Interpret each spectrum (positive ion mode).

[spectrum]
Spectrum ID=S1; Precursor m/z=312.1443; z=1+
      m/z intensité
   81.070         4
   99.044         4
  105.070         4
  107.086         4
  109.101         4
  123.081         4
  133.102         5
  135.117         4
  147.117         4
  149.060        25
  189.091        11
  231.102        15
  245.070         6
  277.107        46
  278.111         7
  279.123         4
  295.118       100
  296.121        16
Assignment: Likely formula C15H18O6 ([M+NH4]+, ion C15H22NO6+). (p = 0.98). Observed at 3.1 min.
Annotated peaks: 295.118 = C15H19O6+ (loss of NH3); 277.107 = C15H17O5+ (loss of H2O + NH3); 231.102 = C14H15O3+ (loss of CH7NO3); 189.091 = C12H13O2+ (loss of C3H9NO4); 149.060 = C9H9O2+ (loss of C6H13NO4); 135.117 = C10H15+ (loss of C5H7NO6); 133.102 = C10H13+ (loss of C5H9NO6); 123.081 = C8H11O+ (loss of C7H11NO5); 109.101 = C8H13+; 105.070 = C8H9+; 99.044 = C5H7O2+

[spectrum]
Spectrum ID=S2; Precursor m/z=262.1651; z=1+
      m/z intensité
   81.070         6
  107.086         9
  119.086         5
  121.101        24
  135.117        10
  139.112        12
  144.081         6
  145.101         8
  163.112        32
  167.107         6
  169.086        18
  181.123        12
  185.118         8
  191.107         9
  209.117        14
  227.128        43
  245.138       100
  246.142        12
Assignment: Ion formula C12H24NO5+; adduct and structure open. (p = 1.00). Observed at 3.1 min.
Annotated peaks: 245.138 = C12H21O5+ (loss of NH3); 227.128 = C12H19O4+ (loss of H2O + NH3); 209.117 = C12H17O3+ (loss of 2 H2O + NH3); 191.107 = C12H15O2+ (loss of H9NO3); 185.118 = C10H17O3+ (loss of C2H7NO2); 181.123 = C11H17O2+ (loss of CH7NO3); 169.086 = C9H13O3+ (loss of C3H11NO2); 167.107 = C10H15O2+ (loss of C2H9NO3); 163.112 = C11H15O+ (loss of CH9NO4); 145.101 = C11H13+ (loss of CH11NO5); 139.112 = C9H15O+ (loss of C3H9NO4); 135.117 = C10H15+ (loss of C2H9NO5); 121.101 = C9H13+ (loss of C3H11NO5); 119.086 = C9H11+ (loss of C3H13NO5); 107.086 = C8H11+ (loss of C4H13NO5); 81.070 = C6H9+ (loss of C6H15NO5)

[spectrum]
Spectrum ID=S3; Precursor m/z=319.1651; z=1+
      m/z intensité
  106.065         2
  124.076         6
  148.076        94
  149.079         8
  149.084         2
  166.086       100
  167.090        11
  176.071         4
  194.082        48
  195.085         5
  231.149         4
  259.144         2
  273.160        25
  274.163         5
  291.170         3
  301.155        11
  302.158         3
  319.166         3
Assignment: Likely formula C17H22N2O4 ([M+H]+, ion C17H23N2O4+). (p = 0.96). Observed at 3.2 min.
Annotated peaks: 319.166 = C17H23N2O4+ (precursor); 301.155 = C17H21N2O3+ (loss of H2O); 273.160 = C16H21N2O2+ (loss of CH2O2); 194.082 = C10H12NO3+ (loss of C7H11NO); 166.086 = C9H12NO2+ (loss of C8H11NO2); 148.076 = C9H10NO+ (loss of C8H13NO3); 124.076 = C7H10NO+ (loss of C10H13NO3)

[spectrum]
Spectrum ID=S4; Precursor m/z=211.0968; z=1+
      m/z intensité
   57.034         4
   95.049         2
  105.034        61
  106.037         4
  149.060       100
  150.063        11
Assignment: Likely formula C11H14O4 ([M+H]+, ion C11H15O4+). Likely class: Benzene and substituted derivatives. (p = 1.00). Observed at 3.3 min.
Structure candidates for C11H14O4 [M+H]+, most likely first: 2-(2-Hydroxyethoxy)ethyl benzoate, O=C(OCCOCCO)c1ccccc1 54%; not listed 46%
Annotated peaks: 149.060 = C9H9O2+ (loss of C2H6O2); 105.034 = C7H5O+ (loss of C4H10O3); 57.034 = C3H5O+ (loss of C8H10O3)

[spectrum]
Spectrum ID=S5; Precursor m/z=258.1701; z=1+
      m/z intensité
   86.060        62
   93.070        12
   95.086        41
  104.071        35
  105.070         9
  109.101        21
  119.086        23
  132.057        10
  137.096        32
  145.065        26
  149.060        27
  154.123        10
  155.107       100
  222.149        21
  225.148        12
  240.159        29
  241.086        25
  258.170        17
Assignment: Likely formula C13H23NO4 ([M+H]+, ion C13H24NO4+). (p = 0.85). Observed at 3.3 min.
Annotated peaks: 258.170 = C13H24NO4+ (precursor); 240.159 = C13H22NO3+ (loss of H2O); 222.149 = C13H20NO2+ (loss of 2 H2O); 155.107 = C9H15O2+ (loss of C4H9NO2); 154.123 = C9H16NO+ (loss of C4H8O3); 145.065 = C10H9O+ (loss of C3H15NO3); 137.096 = C9H13O+ (loss of C4H11NO3); 132.057 = C9H8O+•; 119.086 = C9H11+ (loss of C4H13NO4); 109.101 = C8H13+ (loss of C5H11NO4); 105.070 = C8H9+ (loss of C5H15NO4); 104.071 = C4H10NO2+ (loss of C9H14O2); 95.086 = C7H11+ (loss of C6H13NO4); 93.070 = C7H9+ (loss of C6H15NO4); 86.060 = C4H8NO+ (loss of C9H16O3)

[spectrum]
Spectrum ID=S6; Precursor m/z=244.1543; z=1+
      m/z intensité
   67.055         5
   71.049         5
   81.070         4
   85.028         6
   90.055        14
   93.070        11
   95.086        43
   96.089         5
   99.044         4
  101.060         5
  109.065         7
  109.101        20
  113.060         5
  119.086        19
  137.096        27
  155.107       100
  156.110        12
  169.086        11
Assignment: Ion formula C12H22NO4+; adduct and structure open. (p = 1.00). Observed at 3.4 min.
Annotated peaks: 169.086 = C9H13O3+ (loss of C3H9NO); 155.107 = C9H15O2+ (loss of C3H7NO2); 137.096 = C9H13O+ (loss of C3H9NO3); 119.086 = C9H11+ (loss of C3H11NO4); 113.060 = C6H9O2+ (loss of C6H13NO2); 109.101 = C8H13+ (loss of C4H9NO4); 109.065 = C7H9O+ (loss of C5H13NO3); 101.060 = C5H9O2+ (loss of C7H13NO2); 99.044 = C5H7O2+ (loss of C7H15NO2); 95.086 = C7H11+ (loss of C5H11NO4); 93.070 = C7H9+ (loss of C5H13NO4); 90.055 = C3H8NO2+ (loss of C9H14O2); 85.028 = C4H5O2+ (loss of C8H17NO2); 71.049 = C4H7O+ (loss of C8H15NO3); 67.055 = C5H7+ (loss of C7H15NO4)

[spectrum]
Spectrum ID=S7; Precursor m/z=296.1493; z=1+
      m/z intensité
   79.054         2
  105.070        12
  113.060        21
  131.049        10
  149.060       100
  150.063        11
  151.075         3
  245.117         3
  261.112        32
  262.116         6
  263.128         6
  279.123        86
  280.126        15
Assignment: Likely formula C15H18O5 ([M+NH4]+, ion C15H22NO5+). (p = 0.99). Observed at 3.4 min.
Structure candidates for C15H18O5 [M+NH4]+, most likely first: CC(CC(=O)CC(C)c1ccc(C(=O)O)cc1)C(=O)O (in silico) 12%; not listed 88%
Annotated peaks: 279.123 = C15H19O5+ (loss of NH3); 261.112 = C15H17O4+ (loss of H2O + NH3); 149.060 = C9H9O2+ (loss of C6H13NO3); 131.049 = C9H7O+ (loss of C6H15NO4); 113.060 = C6H9O2+ (loss of C9H13NO3); 105.070 = C8H9+ (loss of C7H13NO5)

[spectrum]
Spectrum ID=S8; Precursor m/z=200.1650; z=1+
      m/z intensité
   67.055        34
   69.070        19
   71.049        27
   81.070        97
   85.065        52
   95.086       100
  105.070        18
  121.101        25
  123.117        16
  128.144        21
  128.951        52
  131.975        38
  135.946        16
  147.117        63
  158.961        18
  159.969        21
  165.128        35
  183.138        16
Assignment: Ion formula C11H22NO2+; adduct and structure open. (p = 0.96). Observed at 3.5 min.
Annotated peaks: 183.138 = C11H19O2+ (loss of NH3); 165.128 = C11H17O+ (loss of H2O + NH3); 147.117 = C11H15+ (loss of 2 H2O + NH3); 123.117 = C9H15+ (loss of C2H7NO2); 121.101 = C9H13+ (loss of C2H9NO2); 105.070 = C8H9+ (loss of C3H13NO2); 95.086 = C7H11+ (loss of C4H11NO2); 85.065 = C5H9O+ (loss of C6H13NO); 81.070 = C6H9+ (loss of C5H13NO2); 71.049 = C4H7O+ (loss of C7H15NO); 69.070 = C5H9+ (loss of C6H13NO2); 67.055 = C5H7+ (loss of C6H15NO2)

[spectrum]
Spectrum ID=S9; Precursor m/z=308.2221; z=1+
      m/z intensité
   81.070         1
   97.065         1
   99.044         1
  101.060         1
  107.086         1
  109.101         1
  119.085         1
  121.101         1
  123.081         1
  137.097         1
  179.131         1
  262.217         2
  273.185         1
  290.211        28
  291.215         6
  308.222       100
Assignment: Ion formula C18H30NO3+; adduct and structure open. (p = 1.00). Observed at 3.5 min.
Annotated peaks: 308.222 = C18H30NO3+ (precursor); 290.211 = C18H28NO2+ (loss of H2O); 262.217 = C17H28NO+ (loss of CH2O2)

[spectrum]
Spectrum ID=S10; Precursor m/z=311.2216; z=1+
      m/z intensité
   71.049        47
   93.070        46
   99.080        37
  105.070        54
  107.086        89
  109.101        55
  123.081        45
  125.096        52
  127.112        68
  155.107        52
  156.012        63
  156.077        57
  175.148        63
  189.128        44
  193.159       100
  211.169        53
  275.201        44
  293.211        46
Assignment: Ion formula C18H31O4+; adduct and structure open. (p = 1.00). Observed at 3.5 min.
Annotated peaks: 293.211 = C18H29O3+ (loss of H2O); 275.201 = C18H27O2+ (loss of 2 H2O); 211.169 = C13H23O2+ (loss of C5H8O2); 193.159 = C13H21O+ (loss of C5H10O3); 175.148 = C13H19+ (loss of C5H12O4); 155.107 = C9H15O2+ (loss of C9H16O2); 127.112 = C8H15O+ (loss of C10H16O3); 125.096 = C8H13O+ (loss of C10H18O3); 123.081 = C8H11O+ (loss of C10H20O3); 109.101 = C8H13+; 107.086 = C8H11+; 105.070 = C8H9+; 99.080 = C6H11O+; 93.070 = C7H9+; 71.049 = C4H7O+

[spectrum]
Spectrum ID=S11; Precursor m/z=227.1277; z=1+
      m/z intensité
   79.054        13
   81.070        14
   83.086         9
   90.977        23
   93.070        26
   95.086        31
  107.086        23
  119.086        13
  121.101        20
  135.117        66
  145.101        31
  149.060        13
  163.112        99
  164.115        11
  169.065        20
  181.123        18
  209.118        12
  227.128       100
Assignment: Likely formula C12H18O4 ([M+H]+, ion C12H19O4+). (p = 0.91). Observed at 3.5 min.
Annotated peaks: 227.128 = C12H19O4+ (precursor); 209.118 = C12H17O3+ (loss of H2O); 181.123 = C11H17O2+ (loss of CH2O2); 163.112 = C11H15O+ (loss of CH2O2 + H2O); 149.060 = C9H9O2+ (loss of C3H10O2); 145.101 = C11H13+ (loss of CH6O4); 135.117 = C10H15+ (loss of C2H4O4); 121.101 = C9H13+ (loss of C3H6O4); 119.086 = C9H11+ (loss of C3H8O4); 107.086 = C8H11+ (loss of C4H8O4); 95.086 = C7H11+ (loss of C5H8O4); 93.070 = C7H9+ (loss of C5H10O4); 83.086 = C6H11+ (loss of C6H8O4); 81.070 = C6H9+ (loss of C6H10O4); 79.054 = C6H7+ (loss of C6H12O4)

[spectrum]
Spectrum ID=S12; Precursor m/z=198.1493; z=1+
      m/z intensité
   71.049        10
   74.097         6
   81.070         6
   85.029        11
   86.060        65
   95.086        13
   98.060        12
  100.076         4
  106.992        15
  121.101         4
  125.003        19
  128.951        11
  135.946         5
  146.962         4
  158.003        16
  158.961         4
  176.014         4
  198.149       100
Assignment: Ion formula C11H20NO2+; adduct and structure open. (p = 0.99). Observed at 3.5 min.
Annotated peaks: 198.149 = C11H20NO2+ (precursor); 121.101 = C9H13+ (loss of C2H7NO2); 100.076 = C5H10NO+ (loss of C6H10O); 98.060 = C5H8NO+ (loss of C6H12O); 95.086 = C7H11+ (loss of C4H9NO2); 86.060 = C4H8NO+ (loss of C7H12O); 85.029 = C4H5O2+ (loss of C7H15N); 81.070 = C6H9+ (loss of C5H11NO2); 74.097 = C4H12N+ (loss of C7H8O2); 71.049 = C4H7O+ (loss of C7H13NO)

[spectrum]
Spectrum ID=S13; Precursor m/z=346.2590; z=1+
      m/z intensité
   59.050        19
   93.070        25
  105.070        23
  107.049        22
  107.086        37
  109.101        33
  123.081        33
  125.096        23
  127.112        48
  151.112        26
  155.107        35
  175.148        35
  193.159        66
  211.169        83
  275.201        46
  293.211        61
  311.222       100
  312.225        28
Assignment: Likely formula C18H32O5 ([M+NH4]+, ion C18H36NO5+). (p = 0.91). Observed at 3.5 min.
Annotated peaks: 311.222 = C18H31O4+ (loss of H2O + NH3); 293.211 = C18H29O3+ (loss of 2 H2O + NH3); 275.201 = C18H27O2+ (loss of H9NO3); 211.169 = C13H23O2+ (loss of C5H13NO3); 175.148 = C13H19+ (loss of C5H17NO5); 155.107 = C9H15O2+ (loss of C9H21NO3); 151.112 = C10H15O+ (loss of C8H21NO4); 127.112 = C8H15O+; 125.096 = C8H13O+; 123.081 = C8H11O+; 109.101 = C8H13+; 107.086 = C8H11+; 107.049 = C7H7O+; 105.070 = C8H9+; 93.070 = C7H9+; 59.050 = C3H7O+

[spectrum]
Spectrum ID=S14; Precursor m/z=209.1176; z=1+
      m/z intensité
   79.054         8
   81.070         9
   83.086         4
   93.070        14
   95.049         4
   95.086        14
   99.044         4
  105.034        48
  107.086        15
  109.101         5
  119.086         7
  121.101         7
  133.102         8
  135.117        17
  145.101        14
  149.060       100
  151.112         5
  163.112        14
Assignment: Ion formula C12H17O3+; adduct and structure open. (p = 1.00). Observed at 3.6 min.
Annotated peaks: 163.112 = C11H15O+ (loss of CH2O2); 151.112 = C10H15O+ (loss of C2H2O2); 149.060 = C9H9O2+ (loss of C3H8O); 145.101 = C11H13+ (loss of CH2O2 + H2O); 135.117 = C10H15+ (loss of C2H2O3); 133.102 = C10H13+ (loss of C2H4O3); 121.101 = C9H13+ (loss of C3H4O3); 119.086 = C9H11+ (loss of C3H6O3); 109.101 = C8H13+ (loss of C4H4O3); 107.086 = C8H11+ (loss of C4H6O3); 105.034 = C7H5O+ (loss of C5H12O2); 99.044 = C5H7O2+ (loss of C7H10O); 95.086 = C7H11+ (loss of C5H6O3); 95.049 = C6H7O+ (loss of C6H10O2); 93.070 = C7H9+ (loss of C5H8O3); 83.086 = C6H11+ (loss of C6H6O3); 81.070 = C6H9+ (loss of C6H8O3); 79.054 = C6H7+ (loss of C6H10O3)

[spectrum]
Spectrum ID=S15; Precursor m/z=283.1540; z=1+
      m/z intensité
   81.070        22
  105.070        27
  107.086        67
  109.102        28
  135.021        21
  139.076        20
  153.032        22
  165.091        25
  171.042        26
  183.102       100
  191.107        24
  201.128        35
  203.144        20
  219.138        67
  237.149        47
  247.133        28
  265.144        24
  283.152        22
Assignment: Likely formula C15H22O5 ([M+H]+, ion C15H23O5+). (p = 1.00). Observed at 3.6 min.
Structure candidates for C15H22O5 [M+H]+, most likely first: artemisinin, CC1CCC2C(C)C(=O)OC3OC4(C)CCC1C32OO4 20%; CC(C=CC1(O)C2(C)COC1(C)CC(O)C2)=CC(=O)O 5%; not listed 75%
Annotated peaks: 283.152 = C15H23O5+ (precursor); 265.144 = C15H21O4+ (loss of H2O); 247.133 = C15H19O3+ (loss of 2 H2O); 237.149 = C14H21O3+ (loss of CH2O2); 219.138 = C14H19O2+ (loss of CH2O2 + H2O); 203.144 = C14H19O+ (loss of CH4O4); 201.128 = C14H17O+ (loss of CH6O4); 191.107 = C12H15O2+ (loss of C3H8O3); 183.102 = C10H15O3+ (loss of C5H8O2); 165.091 = C10H13O2+ (loss of C5H10O3); 139.076 = C8H11O2+ (loss of C7H12O3); 109.102 = C8H13+ (loss of C7H10O5); 107.086 = C8H11+ (loss of C7H12O5); 105.070 = C8H9+ (loss of C7H14O5); 81.070 = C6H9+

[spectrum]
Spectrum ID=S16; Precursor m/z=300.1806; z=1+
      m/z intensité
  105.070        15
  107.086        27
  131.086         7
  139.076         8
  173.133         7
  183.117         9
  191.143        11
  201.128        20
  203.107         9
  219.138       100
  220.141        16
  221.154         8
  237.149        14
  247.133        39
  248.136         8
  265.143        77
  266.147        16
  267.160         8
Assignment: Ion formula C15H26NO5+; adduct and structure open. (p = 1.00). Observed at 3.6 min.
Annotated peaks: 265.143 = C15H21O4+ (loss of H2O + NH3); 247.133 = C15H19O3+ (loss of 2 H2O + NH3); 237.149 = C14H21O3+ (loss of CH5NO2); 221.154 = C14H21O2+ (loss of CH5NO3); 219.138 = C14H19O2+ (loss of CH7NO3); 203.107 = C13H15O2+ (loss of C2H11NO3); 201.128 = C14H17O+ (loss of CH9NO4); 191.143 = C13H19O+ (loss of C2H7NO4); 183.117 = C14H15+ (loss of CH11NO5); 173.133 = C13H17+ (loss of C2H9NO5); 139.076 = C8H11O2+ (loss of C7H15NO3); 131.086 = C10H11+ (loss of C5H15NO5); 107.086 = C8H11+ (loss of C7H15NO5); 105.070 = C8H9+ (loss of C7H17NO5)

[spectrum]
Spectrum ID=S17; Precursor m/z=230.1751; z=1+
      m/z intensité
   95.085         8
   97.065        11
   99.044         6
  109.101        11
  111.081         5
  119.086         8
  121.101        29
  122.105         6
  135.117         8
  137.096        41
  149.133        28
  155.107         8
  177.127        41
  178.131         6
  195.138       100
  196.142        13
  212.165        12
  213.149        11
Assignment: Likely formula C12H20O3 ([M+NH4]+, ion C12H24NO3+). Likely class: Lactones. (p = 0.94). Observed at 3.6 min.
Annotated peaks: 213.149 = C12H21O3+ (loss of NH3); 212.165 = C12H22NO2+ (loss of H2O); 195.138 = C12H19O2+ (loss of H2O + NH3); 177.127 = C12H17O+ (loss of 2 H2O + NH3); 155.107 = C9H15O2+ (loss of C3H9NO); 149.133 = C11H17+ (loss of CH7NO3); 137.096 = C9H13O+ (loss of C3H11NO2); 135.117 = C10H15+ (loss of C2H9NO3); 121.101 = C9H13+ (loss of C3H11NO3); 119.086 = C9H11+ (loss of C3H13NO3); 111.081 = C7H11O+ (loss of C5H13NO2); 109.101 = C8H13+ (loss of C4H11NO3); 99.044 = C5H7O2+ (loss of C7H17NO); 97.065 = C6H9O+ (loss of C6H15NO2); 95.085 = C7H11+ (loss of C5H13NO3)

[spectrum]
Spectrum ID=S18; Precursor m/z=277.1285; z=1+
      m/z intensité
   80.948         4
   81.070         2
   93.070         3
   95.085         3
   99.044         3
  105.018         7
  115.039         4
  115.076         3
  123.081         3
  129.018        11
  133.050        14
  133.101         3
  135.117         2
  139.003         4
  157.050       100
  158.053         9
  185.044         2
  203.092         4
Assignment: C12H20O7, seen as [M+H]+; assigned to Triethyl citrate, CCOC(=O)CC(O)(CC(=O)OCC)C(=O)OCC. Likely class: Carboxylic acids and derivatives. (p = 0.91). Observed at 3.6 min.
Structure candidates for C12H20O7 [M+H]+, most likely first: Triethyl citrate, CCOC(=O)CC(O)(CC(=O)OCC)C(=O)OCC 91%; not listed 9%
Annotated peaks: 203.092 = C9H15O5+ (loss of C3H6O2); 157.050 = C7H9O4+ (loss of C5H12O3); 133.050 = C5H9O4+ (loss of C7H12O3); 129.018 = C5H5O4+ (loss of C7H16O3); 105.018 = C3H5O4+ (loss of C9H16O3)

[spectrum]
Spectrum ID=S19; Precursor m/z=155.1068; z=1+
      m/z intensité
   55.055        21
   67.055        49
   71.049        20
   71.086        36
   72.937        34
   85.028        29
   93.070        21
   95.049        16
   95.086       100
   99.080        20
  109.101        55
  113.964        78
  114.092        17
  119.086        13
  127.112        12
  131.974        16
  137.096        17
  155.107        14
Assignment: Ion formula C9H15O2+; adduct and structure open. (p = 1.00). Observed at 3.7 min.
Structure candidates, most likely first: 5-pentyl-3H-furan-2-one, CCCCCC1=CCC(=O)O1 as [M+H]+ 10%; 4-oxononanoic acid, CCCCCC(=O)CCC(=O)O as [M+H-H2O]+ 6%; not listed 84%
Annotated peaks: 155.107 = C9H15O2+ (precursor); 137.096 = C9H13O+ (loss of H2O); 127.112 = C8H15O+ (loss of CO); 119.086 = C9H11+ (loss of 2 H2O); 109.101 = C8H13+ (loss of CH2O2); 99.080 = C6H11O+ (loss of C3H4O); 95.086 = C7H11+ (loss of C2H4O2); 95.049 = C6H7O+ (loss of C3H8O); 93.070 = C7H9+ (loss of C2H6O2); 85.028 = C4H5O2+ (loss of C5H10); 71.086 = C5H11+ (loss of C4H4O2); 71.049 = C4H7O+ (loss of C5H8O); 67.055 = C5H7+ (loss of C4H8O2); 55.055 = C4H7+ (loss of C5H8O2)

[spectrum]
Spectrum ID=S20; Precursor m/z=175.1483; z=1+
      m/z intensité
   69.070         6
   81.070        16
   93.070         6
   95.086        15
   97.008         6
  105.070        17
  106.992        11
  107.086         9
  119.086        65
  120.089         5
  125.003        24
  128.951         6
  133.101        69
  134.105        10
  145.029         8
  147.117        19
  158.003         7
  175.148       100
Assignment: Ion formula C13H19+; adduct and structure open. (p = 1.00). Observed at 3.7 min.
Annotated peaks: 175.148 = C13H19+ (precursor); 147.117 = C11H15+ (loss of C2H4); 133.101 = C10H13+ (loss of C3H6); 119.086 = C9H11+ (loss of C4H8); 107.086 = C8H11+ (loss of C5H8); 105.070 = C8H9+ (loss of C5H10); 95.086 = C7H11+ (loss of C6H8); 93.070 = C7H9+ (loss of C6H10); 81.070 = C6H9+ (loss of C7H10); 69.070 = C5H9+ (loss of C8H10)

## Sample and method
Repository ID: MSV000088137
